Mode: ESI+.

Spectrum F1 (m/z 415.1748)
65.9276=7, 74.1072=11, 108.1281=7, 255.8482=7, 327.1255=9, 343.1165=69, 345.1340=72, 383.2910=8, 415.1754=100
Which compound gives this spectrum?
Unknown.
